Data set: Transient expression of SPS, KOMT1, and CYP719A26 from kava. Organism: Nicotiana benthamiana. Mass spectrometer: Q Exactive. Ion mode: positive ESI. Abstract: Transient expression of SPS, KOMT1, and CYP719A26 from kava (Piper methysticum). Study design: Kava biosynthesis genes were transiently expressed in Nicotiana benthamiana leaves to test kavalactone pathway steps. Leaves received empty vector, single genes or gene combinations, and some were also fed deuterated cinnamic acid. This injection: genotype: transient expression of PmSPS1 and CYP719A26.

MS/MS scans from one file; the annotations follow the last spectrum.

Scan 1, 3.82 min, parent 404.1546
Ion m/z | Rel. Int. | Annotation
207.065 | 100 | C11H11O4+
161.059 | 18 | C10H9O2+
123.044 | 18 | C7H7O2+
147.044 | 10 | C9H7O2+
165.054 | 7 | C9H9O3+
85.028 | 6 | C4H5O2+
163.039 | 5 | C9H7O3+
163.075 | 5 | C10H11O2+
Scan 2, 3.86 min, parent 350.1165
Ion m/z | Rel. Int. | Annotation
106.065 | 100 | C7H8N+ (piece *C(N)c1ccccc1)
192.047 | 22 | C10H10NOS+
160.043 | 22 | C6H10NO2S+
174.055 | 20 | C10H8NO2+
114.001 | 10 | C4H4NOS+
70.065 | 9 | C4H8N+
164.053 | 8 | C9H10NS+
Scan 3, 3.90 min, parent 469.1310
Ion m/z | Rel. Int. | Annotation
425.141 | 100 | C18H26NaO10+ (CO2 lost)
469.131 | 58 | C19H26NaO12+ precursor
221.078 | 50 | C10H14NaO4+
383.130 | 37 | C16H24NaO9+ (C3H2O3 lost)
203.068 | 31 | C10H12NaO3+
220.070 | 31 | C10H13NaO4+•
271.042 | 18 | C9H12NaO8+
227.052 | 16 | C8H12NaO6+
177.032 | 13 | 
407.130 | 10 | C18H24NaO9+ (CH2O3 lost)
149.038 | 4 | 
162.004 | 4 | 
Scan 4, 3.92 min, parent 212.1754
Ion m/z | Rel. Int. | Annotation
212.175 | 100 | C11H22N3O+ precursor
88.076 | 18 | C4H10NO+
119.060 | 6 | 
94.065 | 5 | C6H8N+
195.076 | 4 | 
130.097 | 4 | C5H12N3O+ (C6H10 lost)
88.953 | 3 | 
89.060 | 2 | 
171.112 | 2 | 
125.071 | 2 | C6H9N2O+ (C5H13N lost)
195.092 | 2 | 
70.065 | 1 | C4H8N+
86.096 | 1 | C5H12N+
Scan 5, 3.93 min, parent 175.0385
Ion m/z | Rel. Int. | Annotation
145.028 | 100 | C9H5O2+ (CH2O lost)
175.039 | 74 | C10H7O3+ precursor
163.039 | 63 | 
117.033 | 27 | C8H5O+ (C2H2O2 lost)
89.038 | 22 | C7H5+ (C3H2O3 lost)
147.044 | 19 | C9H7O2+ (CO lost)
135.044 | 13 | 
Scan 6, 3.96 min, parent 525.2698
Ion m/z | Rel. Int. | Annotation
175.039 | 100 | C10H7O3+
263.139 | 52 | C14H19N2O3+
246.112 | 16 | C14H16NO3+
89.107 | 14 | C4H13N2+
72.081 | 8 | C4H10N+
115.086 | 4 | C5H11N2O+
Scan 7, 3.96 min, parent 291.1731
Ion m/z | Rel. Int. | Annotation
132.084 | 100 | C6H14NS+
84.081 | 28 | C5H10N+
273.196 | 17 | 
Scan 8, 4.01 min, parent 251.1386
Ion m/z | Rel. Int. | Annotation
105.070 | 100 | C8H9+
122.096 | 55 | C8H12N+
234.112 | 52 | C13H16NO3+ (NH3 lost)
84.044 | 19 | C4H6NO+
205.133 | 9 | C12H17N2O+ (CH2O2 lost)
130.050 | 9 | C5H8NO3+
Scan 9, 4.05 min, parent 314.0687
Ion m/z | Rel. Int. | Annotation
209.026 | 100 | C10H9O3S+
149.005 | 29 | C8H5OS+
161.059 | 24 | C10H9O2+
192.995 | 18 | C9H5O3S+
88.039 | 14 | C3H6NO2+
193.085 | 6 | C11H13O3+
167.016 | 5 | C8H7O2S+
133.065 | 4 | C9H9O+
Scan 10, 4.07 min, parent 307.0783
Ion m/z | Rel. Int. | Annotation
185.042 | 100 | C6H10NaO5+
307.078 | 28 | C13H16NaO7+ precursor
145.026 | 18 | C7H6NaO2+
157.076 | 4 | 
Scan 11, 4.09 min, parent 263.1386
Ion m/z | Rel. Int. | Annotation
175.039 | 100 | C10H7O3+ (C4H12N2 lost)
136.047 | 13 | 
135.044 | 12 | C8H7O2+
89.107 | 8 | C4H13N2+
72.081 | 8 | C4H10N+
145.028 | 7 | C9H5O2+
246.112 | 5 | C14H16NO3+ (NH3 lost)
Scan 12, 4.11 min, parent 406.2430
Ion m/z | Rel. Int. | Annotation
209.153 | 100 | C13H21O2+
167.143 | 66 | C11H19O+
173.132 | 51 | C13H17+
151.111 | 50 | C10H15O+
133.101 | 46 | C10H13+
191.143 | 39 | C13H19O+
109.101 | 28 | C8H13+
109.065 | 24 | C7H9O+
147.117 | 23 | C11H15+
153.091 | 21 | C9H13O2+
121.101 | 19 | C9H13+
83.085 | 18 | C6H11+
97.065 | 17 | C6H9O+
83.049 | 17 | C5H7O+

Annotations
1 (404.1546): Likely formula C17H22O10 ([M+NH4]+, ion C17H26NO10+).
2 (350.1165): Level 2: Ampicillin | C16H19N3O4S | [M+H]+ | CC1(C)SC2C(N=C(O)C(N)c3ccccc3)C(=O)N2C1C(=O)O. Compound class: Organoheterocyclic compounds / Lactams.
3 (469.1310): Likely formula C19H26O12 ([M+Na]+, ion C19H26NaO12+).
4 (212.1754): Ion formula C11H22N3O+; adduct and structure open. Another ion of the same compound would help confirm this.
5 (175.0385): Ion formula C10H7O3+; adduct and structure open. Likely class: Cinnamic acids and derivatives.
6 (525.2698): Ion formula C28H37N4O6+; adduct and structure open. Likely class: Cinnamic acids and derivatives.
7 (291.1731): Likely formula C13H26N2O3S ([M+H]+, ion C13H27N2O3S+). Likely class: Carboxylic acids and derivatives.
8 (251.1386): Likely formula C13H18N2O3 ([M+H]+, ion C13H19N2O3+). Likely class: Carboxylic acids and derivatives.
Candidates for C13H18N2O3 [M+H]+, with the chance of each: 2-amino-5-oxo-5-(2-phenylethylamino)pentanoic acid, NC(CCC(=O)NCCc1ccccc1)C(=O)O (in silico), p=0.23; other, p=0.77
9 (314.0687): Likely formula C13H15NO6S ([M+H]+, ion C13H16NO6S+).
10 (307.0783): Likely formula C13H16O7 ([M+Na]+, ion C13H16NaO7+). Likely class: Organooxygen compounds.
Candidates for C13H16O7 [M+Na]+, with the chance of each: Benzoyl-beta-D-glucoside, O=C(OC1OC(CO)C(O)C(O)C1O)c1ccccc1, p=0.28; Helicin, O=Cc1ccccc1OC1OC(CO)C(O)C(O)C1O, p=0.21; Helicid, O=Cc1ccc(OC2OC(CO)C(O)C(O)C2O)cc1, p=0.04; other, p=0.47
11 (263.1386): Likely formula C14H18N2O3 ([M+H]+, ion C14H19N2O3+). Likely class: Cinnamic acids and derivatives.
Candidates for C14H18N2O3 [M+H]+, with the chance of each: NCCCCNC(=O)C=Cc1ccc2c(c1)OCO2 (in silico), p=0.18; other, p=0.82
12 (406.2430): Likely formula C19H32O8 ([M+NH4]+, ion C19H36NO8+). Likely class: Prenol lipids.
